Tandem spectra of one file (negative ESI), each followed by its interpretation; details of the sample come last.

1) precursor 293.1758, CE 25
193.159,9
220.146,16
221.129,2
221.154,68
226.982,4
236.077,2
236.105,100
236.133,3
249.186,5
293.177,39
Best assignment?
Ion formula C17H25O4-; adduct and structure open. RT 6.9 min.

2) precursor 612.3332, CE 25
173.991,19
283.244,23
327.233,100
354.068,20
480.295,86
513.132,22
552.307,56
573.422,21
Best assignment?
[M+HCOO]- of LPC 22:6, C30H50NO7P (rule-based lipid annotation). Double-bond position and branching are not determined. RT 6.9 min.

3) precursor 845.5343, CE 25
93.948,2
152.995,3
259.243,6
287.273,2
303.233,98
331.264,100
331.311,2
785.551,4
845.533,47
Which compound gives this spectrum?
Fragments: 331.264 C22H35O2-, 303.233 C20H31O2-, 259.243 C19H31-. Lipid: PG 20:4_22:4 (C48H79O10P, [M-H]-). RT 6.9 min.

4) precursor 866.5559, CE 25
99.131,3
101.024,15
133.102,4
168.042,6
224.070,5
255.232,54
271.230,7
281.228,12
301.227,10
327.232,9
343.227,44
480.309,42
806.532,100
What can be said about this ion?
Peaks explained: 806.532 C45H77NO9P-, 343.227 C22H31O3-, 255.232 C16H31O2-. Lipid PC 38:6;O (C46H80NO9P, [M+HCOO]-); chains and positions are not fixed. RT 6.9 min.

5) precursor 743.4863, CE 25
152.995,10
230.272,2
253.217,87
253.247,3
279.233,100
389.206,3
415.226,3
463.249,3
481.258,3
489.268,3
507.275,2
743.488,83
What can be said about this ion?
[M-H]- of PG 16:1_18:2, C40H73O10P (rule-based lipid annotation). RT 6.9 min.

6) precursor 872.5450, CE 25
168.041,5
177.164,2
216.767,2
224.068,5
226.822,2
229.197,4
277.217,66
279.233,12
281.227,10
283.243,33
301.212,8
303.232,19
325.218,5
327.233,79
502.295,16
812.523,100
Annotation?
Fragments: 812.523 C47H75NO8P-, 327.233 C22H31O2-, 283.243 C21H31-, 277.217 C18H29O2-. [M+HCOO]- of PC 18:3_22:6, C48H78NO8P (rule-based lipid annotation). Chain lengths come from the fragments; sn-positions and double-bond positions are open. RT 6.9 min.

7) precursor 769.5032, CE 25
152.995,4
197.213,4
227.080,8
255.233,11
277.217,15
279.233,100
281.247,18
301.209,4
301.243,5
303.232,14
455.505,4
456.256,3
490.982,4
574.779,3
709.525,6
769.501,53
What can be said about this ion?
Fragments: 303.232 C20H31O2-, 281.247 C18H33O2-, 279.233 C18H31O2-, 277.217 C18H29O2-, 255.233 C16H31O2-. Lipid: PG 18:2_18:2 (C42H75O10P, [M-H]-). Double-bond positions are not determined. RT 6.9 min.

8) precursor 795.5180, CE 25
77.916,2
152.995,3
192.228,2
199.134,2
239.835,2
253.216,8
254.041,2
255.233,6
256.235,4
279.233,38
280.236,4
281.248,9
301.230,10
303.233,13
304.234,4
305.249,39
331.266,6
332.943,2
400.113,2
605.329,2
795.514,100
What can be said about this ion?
Peaks explained: 305.249 C20H33O2-, 303.233 C20H31O2-, 281.248 C18H33O2-, 279.233 C18H31O2-, 255.233 C16H31O2-, 253.216 C16H29O2-. Level 3: PG 18:2_20:3 | C44H77O10P | [M-H]-. RT 6.9 min.

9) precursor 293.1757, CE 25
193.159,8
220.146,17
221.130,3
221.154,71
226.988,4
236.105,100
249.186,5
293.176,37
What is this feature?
Ion formula C17H25O4-; adduct and structure open. RT 7.0 min.

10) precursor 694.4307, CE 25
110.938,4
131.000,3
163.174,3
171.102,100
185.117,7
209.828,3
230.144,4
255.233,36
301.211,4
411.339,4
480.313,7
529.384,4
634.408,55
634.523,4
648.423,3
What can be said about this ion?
Assigned ions: 634.408 C32H61NO9P-, 255.233 C16H31O2-, 185.117 C10H17O3-, 171.102 C9H15O3-. Lipid PC 25:1;O (C33H64NO9P, [M+HCOO]-); chains and positions are not fixed. RT 7.0 min.

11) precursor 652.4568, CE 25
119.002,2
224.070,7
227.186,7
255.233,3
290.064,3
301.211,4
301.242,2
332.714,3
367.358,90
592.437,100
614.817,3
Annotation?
Assigned ions: 367.358 C24H47O2-, 224.070 C7H15NO5P-. lysophosphatidylcholine; LPC 24:0; C32H66NO7P; [M+HCOO]-. RT 7.0 min.

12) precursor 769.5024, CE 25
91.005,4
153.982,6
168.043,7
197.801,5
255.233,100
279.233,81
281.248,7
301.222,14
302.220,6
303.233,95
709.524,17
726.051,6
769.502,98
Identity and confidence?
Ion C42H74O10P-, likely [M-H]- of C42H75O10P; structure open. Likely class: Glycerophospholipids. RT 7.0 min.

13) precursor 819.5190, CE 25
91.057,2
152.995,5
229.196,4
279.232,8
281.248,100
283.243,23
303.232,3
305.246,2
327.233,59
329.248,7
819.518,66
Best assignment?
Level 3: PG 18:1_22:6 | C46H77O10P | [M-H]-. RT 7.0 min.

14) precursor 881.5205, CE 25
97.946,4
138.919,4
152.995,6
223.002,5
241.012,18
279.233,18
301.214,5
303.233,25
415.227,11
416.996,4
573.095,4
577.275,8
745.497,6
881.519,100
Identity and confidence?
Main product ions: 303.233 C20H31O2-, 279.233 C18H31O2-, 241.012 C6H10O8P-. Fragments are those of a phosphatidylinositol. Mass fits PI 18:2_20:4, C47H79O13P, as [M-H]-. Chain lengths come from the fragments; sn-positions and double-bond positions are open. RT 7.1 min.

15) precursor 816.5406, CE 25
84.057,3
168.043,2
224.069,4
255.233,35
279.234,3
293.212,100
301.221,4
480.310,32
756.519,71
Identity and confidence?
Main product ions: 756.519 C41H75NO9P-, 293.212 C18H29O3-, 255.233 C16H31O2-. Ion C43H79NO11P-, likely [M+HCOO]- of C42H78NO9P; structure open. Likely class: Glycerophospholipids. RT 7.1 min.

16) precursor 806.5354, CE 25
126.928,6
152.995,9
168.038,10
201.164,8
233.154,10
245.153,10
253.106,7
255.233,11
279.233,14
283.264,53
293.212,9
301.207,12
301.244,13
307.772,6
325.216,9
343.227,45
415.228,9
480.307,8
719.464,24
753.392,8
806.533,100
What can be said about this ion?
Fragment formulas: 719.464 C41H68O8P-, 343.227 C22H31O3-, 283.264 C18H35O2-, 279.233 C18H31O2-. Lipid PE 40:6;O (C45H78NO9P, [M-H]-); chains and positions are not fixed. RT 7.1 min.

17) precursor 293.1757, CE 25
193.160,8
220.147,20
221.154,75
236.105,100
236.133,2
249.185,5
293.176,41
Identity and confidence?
Ion formula C17H25O4-; adduct and structure open. RT 7.1 min.

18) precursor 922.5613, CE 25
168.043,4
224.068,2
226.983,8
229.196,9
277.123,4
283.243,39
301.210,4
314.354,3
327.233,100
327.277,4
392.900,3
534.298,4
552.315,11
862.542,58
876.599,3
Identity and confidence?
Fragment formulas: 327.233 C22H31O2-, 283.243 C21H31-, 229.196 C17H25-. Lipid: PC 22:6_22:6 (C52H80NO8P, [M+HCOO]-). Double-bond positions are not determined. RT 7.1 min.

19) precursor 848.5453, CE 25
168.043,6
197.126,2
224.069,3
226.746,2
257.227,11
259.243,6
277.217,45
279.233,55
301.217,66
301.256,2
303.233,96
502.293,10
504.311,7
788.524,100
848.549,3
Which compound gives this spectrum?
Fragments are those of a phosphatidylcholine. Mass fits PC 38:7, C46H78NO8P, as [M+HCOO]-. Only the total of carbons and double bonds is known. RT 7.1 min.

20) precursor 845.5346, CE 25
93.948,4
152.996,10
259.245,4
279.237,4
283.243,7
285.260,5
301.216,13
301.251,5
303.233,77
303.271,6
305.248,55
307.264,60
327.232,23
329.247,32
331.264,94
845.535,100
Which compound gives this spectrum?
Lipid: PG 42:8 (C48H79O10P, [M-H]-). RT 7.1 min.

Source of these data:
Mass spectrometer: Thermo Q Exactive Plus Orbitrap
Preparation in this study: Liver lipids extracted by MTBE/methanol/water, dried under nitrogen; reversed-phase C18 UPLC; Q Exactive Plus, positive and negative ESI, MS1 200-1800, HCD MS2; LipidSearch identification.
Sample metadata: run type: pooled QC; method: negative mode, reversed phase C18; chromatography: Reversed phase; ACQUITY UPLC CSH C18 (100 x 2.1mm,1.7um); material: Liver
Study: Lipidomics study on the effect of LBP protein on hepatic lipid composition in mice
